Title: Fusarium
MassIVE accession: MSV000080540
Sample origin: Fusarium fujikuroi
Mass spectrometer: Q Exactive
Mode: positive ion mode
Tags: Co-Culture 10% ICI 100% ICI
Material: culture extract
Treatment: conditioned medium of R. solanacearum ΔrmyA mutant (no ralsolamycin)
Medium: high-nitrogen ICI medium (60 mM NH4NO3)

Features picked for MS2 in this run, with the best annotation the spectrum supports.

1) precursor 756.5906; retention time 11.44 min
55.0554; 5 [C4H7+] / 57.0345; 6 [C3H5O+] / 57.0712; 11 / 67.0553; 14 [C5H7+]
69.0346; 3 / 69.0709; 18 [C5H9+] / 71.0866; 13 [C5H11+] / 81.0709; 24 [C6H9+]
83.0864; 22 [C6H11+] / 85.1020; 8 [C6H13+] / 93.0707; 7 [C7H9+] / 95.0863; 22 [C7H11+]
97.0654; 6 [C6H9O+] / 97.1021; 16 [C7H13+] / 105.0706; 3 / 107.0862; 3
109.1018; 18 [C8H13+] / 111.1174; 7 [C8H15+] / 119.0857; 2 / 121.1014; 12 [C9H13+]
123.1171; 7 [C9H15+] / 135.1173; 8 [C10H15+] / 149.1324; 6 [C11H17+] / 184.0736; 5 [C5H15NO4P+]
227.0835; 7 [C11H16O3P+] / 229.0803; 3 / 292.2999; 9 [C20H38N+] / 293.2807; 4
339.2893; 6 [C21H39O3+] / 367.3207; 100 [C23H43O3+] / 368.3240; 30 / 390.2769; 16 [C20H41NO4P+]
391.2816; 6 / 405.0597; 7 / 612.3527; 3 / 670.3878; 3
Call: Likely formula C43H82NO7P ([M+H]+, ion C43H83NO7P+). Estimated probability 0.98.

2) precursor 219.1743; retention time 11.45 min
69.0709; 3 [C5H9+] / 73.0658; 6 [C4H9O+] / 81.0706; 1 / 91.0549; 2 [C7H7+]
95.0863; 3 [C7H11+] / 101.0241; 2 / 101.0604; 4 / 105.0706; 3 [C8H9+]
107.0863; 2 [C8H11+] / 109.1018; 5 [C8H13+] / 111.0807; 1 / 119.0858; 3 [C9H11+]
121.0289; 8 / 121.0652; 4 [C8H9O+] / 121.1013; 2 [C9H13+] / 123.1172; 2 [C9H15+]
133.1017; 2 [C10H13+] / 134.9562; 2 / 135.1172; 6 [C10H15+] / 145.1016; 2 [C11H13+]
147.1168; 2 [C11H15+] / 149.0963; 1 / 149.1329; 1 / 150.9513; 2
159.1171; 6 [C12H15+] / 161.1326; 4 [C12H17+] / 163.1118; 1 [C11H15O+] / 175.1481; 2 [C13H19+]
178.9464; 1 / 196.9572; 1 / 201.1645; 2 [C15H21+] / 203.1435; 5 [C14H19O+]
203.1798; 3 / 205.1591; 33 [C14H21O+] / 206.1626; 3 / 219.1746; 100 [C15H23O+ precursor]
Call: Composition C15H23O+; not identified further. Estimated probability 1.00.
Candidates for C15H24O2 [M+H-H2O]+, with the chance of each: 2,6-di-tert-butyl-4-methoxyphenol, COc1cc(C(C)(C)C)c(O)c(C(C)(C)C)c1: 12%; 3,5-Di-tert-butyl-4-hydroxybenzyl alcohol, CC(C)(C)c1cc(CO)cc(C(C)(C)C)c1O: 10%; other: 78%

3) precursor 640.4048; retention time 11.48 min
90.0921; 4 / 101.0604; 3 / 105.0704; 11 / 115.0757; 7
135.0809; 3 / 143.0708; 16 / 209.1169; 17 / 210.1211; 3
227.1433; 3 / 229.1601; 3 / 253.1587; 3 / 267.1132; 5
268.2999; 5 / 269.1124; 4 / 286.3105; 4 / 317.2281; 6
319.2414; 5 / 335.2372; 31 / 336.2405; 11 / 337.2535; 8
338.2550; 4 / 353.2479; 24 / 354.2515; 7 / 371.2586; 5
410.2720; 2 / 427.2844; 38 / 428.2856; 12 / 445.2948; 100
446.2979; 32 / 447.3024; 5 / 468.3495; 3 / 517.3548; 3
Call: Unknown.

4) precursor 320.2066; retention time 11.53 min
55.0553; 8 [C4H7+] / 69.0709; 4 [C5H9+] / 71.0502; 12 [C4H7O+] / 73.0658; 43 [C4H9O+]
81.0708; 5 [C6H9+] / 83.0863; 7 [C6H11+] / 89.0605; 77 [C4H9O2+] / 90.0638; 4
95.0863; 6 [C7H11+] / 97.0655; 2 / 97.1021; 7 [C7H13+] / 101.0605; 17 [C5H9O2+]
105.0706; 70 [C8H9+] / 106.0738; 4 / 107.0859; 2 / 109.1020; 2
115.0757; 31 [C6H11O2+] / 121.1017; 10 [C9H13+] / 125.0968; 2 / 129.0550; 5 [C6H9O3+]
133.1018; 2 / 139.1125; 4 / 143.0706; 100 / 143.1069; 22 [C8H15O2+]
144.0741; 7 / 147.1171; 2 / 155.0705; 7 [C8H11O3+] / 161.1172; 11 [C8H17O3+]
161.1302; 2 / 171.1017; 6 [C9H15O3+] / 185.1169; 5 [C10H17O3+] / 203.1797; 5
213.1646; 2 / 303.2337; 2
Call: Likely formula C15H26O6 ([M+NH4]+, ion C15H30NO6+). Estimated probability 0.93.

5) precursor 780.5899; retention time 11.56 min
57.0346; 11 [C3H5O+] / 57.0710; 46 [C4H9+] / 67.0552; 41 [C5H7+] / 69.0708; 27 [C5H9+]
71.0867; 46 [C5H11+] / 79.0553; 25 [C6H7+] / 81.0708; 64 [C6H9+] / 83.0863; 22 [C6H11+]
85.1019; 27 [C6H13+] / 91.0550; 22 [C7H7+] / 93.0706; 28 [C7H9+] / 95.0862; 46 [C7H11+]
97.0656; 7 [C6H9O+] / 105.0707; 7 [C8H9+] / 107.0860; 18 [C8H11+] / 109.1014; 27 [C8H13+]
115.0762; 7 [C6H11O2+] / 119.0856; 23 [C9H11+] / 121.1018; 34 [C9H13+] / 131.0857; 8 [C10H11+]
133.1018; 10 [C10H13+] / 135.1172; 23 [C10H15+] / 185.1329; 8 [C14H17+] / 268.2990; 22
286.3104; 7 [C18H40NO+] / 294.3168; 34 [C20H40N+] / 307.3003; 8 [C21H39O+] / 337.2512; 7 [C17H38O4P+]
389.3055; 100 [C25H41O3+] / 390.3080; 30 / 392.2906; 34 / 397.1848; 47
398.2410; 28 / 405.0601; 20 / 412.2806; 7 / 518.2170; 9
Call: Composition C45H83NO7P+; not identified further. Estimated probability 0.96.

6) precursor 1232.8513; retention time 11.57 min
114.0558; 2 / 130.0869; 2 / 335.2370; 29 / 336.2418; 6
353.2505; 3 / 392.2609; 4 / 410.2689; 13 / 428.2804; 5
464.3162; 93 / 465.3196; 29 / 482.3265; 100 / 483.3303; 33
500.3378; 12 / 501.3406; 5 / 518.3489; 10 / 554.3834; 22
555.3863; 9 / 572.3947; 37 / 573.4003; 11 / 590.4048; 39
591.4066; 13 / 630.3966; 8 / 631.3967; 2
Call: No confident match or formula.

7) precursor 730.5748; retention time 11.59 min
55.0554; 4 [C4H7+] / 57.0346; 4 / 57.0710; 8 [C4H9+] / 67.0553; 15 [C5H7+]
69.0344; 7 [C4H5O+] / 69.0710; 20 [C5H9+] / 71.0866; 11 [C5H11+] / 79.0552; 6 [C6H7+]
81.0708; 20 [C6H9+] / 83.0864; 24 [C6H11+] / 85.1019; 7 [C6H13+] / 93.0707; 8 [C7H9+]
95.0863; 24 [C7H11+] / 97.0656; 8 [C6H9O+] / 97.1020; 17 [C7H13+] / 107.0862; 8 [C8H11+]
109.1017; 14 [C8H13+] / 111.1174; 9 [C8H15+] / 121.1017; 15 [C9H13+] / 123.1173; 6 [C9H15+]
135.1173; 13 [C10H15+] / 149.1327; 7 [C11H17+] / 163.1485; 4 [C12H19+] / 247.2419; 4
265.2528; 7 [C18H33O+] / 266.2829; 4 / 268.2996; 4 / 294.3160; 12 [C20H40N+]
307.2991; 7 [C21H39O+] / 308.2953; 4 / 339.2897; 100 [C21H39O3+] / 340.2931; 20
364.2618; 6 [C18H39NO4P+] / 367.3207; 30 [C23H43O3+] / 368.3238; 9 / 392.2924; 17 [C20H43NO4P+]
Call: Composition C41H81NO7P+; not identified further. Likely class: Glycerophospholipids. Estimated probability 1.00.

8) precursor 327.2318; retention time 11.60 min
69.0709; 9 [C5H9+] / 71.0502; 15 [C4H7O+] / 81.0708; 15 [C6H9+] / 83.0863; 9 [C6H11+]
93.0707; 12 [C7H9+] / 95.0863; 38 [C7H11+] / 97.1019; 9 [C7H13+] / 98.9849; 22
105.0705; 9 [C8H9+] / 107.0498; 91 [C7H7O+] / 107.0861; 28 [C8H11+] / 109.1017; 33 [C8H13+]
111.0809; 8 [C7H11O+] / 121.0289; 8 [C7H5O2+] / 121.0653; 23 [C8H9O+] / 121.1017; 26 [C9H13+]
123.1173; 38 [C9H15+] / 145.0650; 17 [C10H9O+] / 147.0806; 10 [C10H11O+] / 149.1327; 35 [C11H17+]
159.0805; 16 [C11H11O+] / 165.0912; 53 [C10H13O2+] / 171.0805; 13 [C12H11O+] / 173.0963; 100 [C12H13O+]
174.0998; 14 / 175.1126; 8 [C12H15O+] / 185.0965; 9 [C13H13O+] / 187.1121; 25 [C13H15O+]
199.1122; 12 [C14H15O+] / 201.1278; 10 [C14H17O+] / 213.1277; 49 [C15H17O+] / 214.1310; 9
266.2841; 19 / 268.3003; 13 / 284.2949; 15 / 309.2213; 16 [C22H29O+]
Call: Composition C22H31O2+; not identified further. Estimated probability 1.00.

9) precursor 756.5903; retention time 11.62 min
55.0554; 3 / 57.0346; 3 / 57.0710; 7 [C4H9+] / 67.0553; 11 [C5H7+]
69.0344; 6 [C4H5O+] / 69.0709; 17 [C5H9+] / 71.0866; 11 [C5H11+] / 79.0552; 5 [C6H7+]
81.0709; 21 [C6H9+] / 83.0865; 17 [C6H11+] / 85.1019; 7 [C6H13+] / 93.0706; 7 [C7H9+]
95.0864; 29 [C7H11+] / 97.0658; 5 [C6H9O+] / 97.1020; 21 [C7H13+] / 107.0861; 5 [C8H11+]
109.1019; 16 [C8H13+] / 111.1174; 9 [C8H15+] / 115.0759; 2 / 121.1018; 10 [C9H13+]
123.1173; 6 [C9H15+] / 135.1172; 8 [C10H15+] / 149.1327; 6 [C11H17+] / 155.0110; 2
184.0732; 3 / 275.2721; 3 / 292.2996; 14 [C20H38N+] / 335.2361; 2
339.2888; 3 / 367.3208; 100 [C23H43O3+] / 368.3242; 22 / 390.2764; 18 [C20H41NO4P+]
391.2790; 3
Call: Likely formula C43H82NO7P ([M+H]+, ion C43H83NO7P+). Likely class: Glycerophospholipids. Estimated probability 0.98.

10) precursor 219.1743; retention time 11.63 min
69.0711; 2 [C5H9+] / 73.0659; 5 [C4H9O+] / 81.0708; 1 / 91.0552; 2 [C7H7+]
95.0864; 4 [C7H11+] / 99.0812; 1 / 101.0240; 2 / 101.0604; 6
105.0706; 3 [C8H9+] / 107.0497; 1 / 107.0861; 1 / 109.0653; 1
109.1019; 4 [C8H13+] / 119.0861; 3 [C9H11+] / 121.0289; 10 / 121.0654; 4 [C8H9O+]
121.1016; 2 [C9H13+] / 123.1171; 3 [C9H15+] / 133.1012; 3 [C10H13+] / 134.9567; 2
135.1174; 7 [C10H15+] / 137.0968; 1 / 147.1175; 2 [C11H15+] / 150.9512; 2
159.1170; 5 [C12H15+] / 161.1325; 4 [C12H17+] / 177.1283; 1 / 178.9467; 1
180.0664; 2 / 196.9570; 2 / 201.1631; 2 / 203.1437; 6 [C14H19O+]
203.1797; 6 / 205.1592; 40 [C14H21O+] / 206.1625; 5 / 219.1746; 100 [C15H23O+ precursor]
Call: Composition C15H23O+; not identified further. Estimated probability 1.00.
Candidates for C15H24O2 [M+H-H2O]+, with the chance of each: 2,6-di-tert-butyl-4-methoxyphenol, COc1cc(C(C)(C)C)c(O)c(C(C)(C)C)c1: 12%; 3,5-Di-tert-butyl-4-hydroxybenzyl alcohol, CC(C)(C)c1cc(CO)cc(C(C)(C)C)c1O: 10%; other: 78%

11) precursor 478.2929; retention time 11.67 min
55.0554; 6 [C4H7+] / 62.0610; 9 [C2H8NO+] / 67.0553; 4 / 69.0709; 17 [C5H9+]
71.0865; 9 [C5H11+] / 73.0658; 14 [C4H9O+] / 81.0708; 11 [C6H9+] / 83.0864; 13 [C6H11+]
89.0606; 23 [C4H9O2+] / 90.0920; 4 / 95.0864; 12 [C7H11+] / 97.1020; 9 [C7H13+]
100.1128; 24 [C6H14N+] / 101.0604; 20 [C5H9O2+] / 105.0704; 13 [C8H9+] / 109.1018; 10 [C8H13+]
115.0758; 42 [C6H11O2+] / 117.0555; 6 [C5H9O3+] / 121.1015; 10 [C9H13+] / 123.1176; 6 [C9H15+]
133.0863; 9 [C6H13O3+] / 135.1173; 7 [C10H15+] / 141.0915; 4 / 143.0707; 44
143.1072; 7 [C8H15O2+] / 149.1326; 8 [C11H17+] / 163.1481; 4 / 171.1020; 9 [C9H15O3+]
209.1154; 13 / 306.2787; 4 / 337.2749; 42 [C21H37O3+] / 338.2764; 8
339.2900; 100 [C21H39O3+] / 355.2628; 10 [C17H40O5P+] / 357.2787; 23 / 377.2634; 6
Call: LPE 18:2, C23H44NO7P, [M+H]+; lysophosphatidylethanolamine by its class-specific fragments. Double-bond position and branching are not determined.

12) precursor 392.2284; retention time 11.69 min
71.0865; 5 [C5H11+] / 73.0658; 12 [C4H9O+] / 101.0604; 51 [C5H9O2+] / 102.0638; 3
105.0707; 3 / 115.0758; 100 [C6H11O2+] / 116.0791; 7 / 121.0653; 3
143.0706; 59 / 144.0740; 5 / 149.0235; 31 [C8H5O3+] / 150.0267; 3
167.0340; 3 / 215.1280; 18 [C11H19O4+] / 216.1315; 3 / 376.2594; 80
377.2625; 10
Call: Likely formula C18H30O8 ([M+NH4]+, ion C18H34NO8+). Estimated probability 0.95.
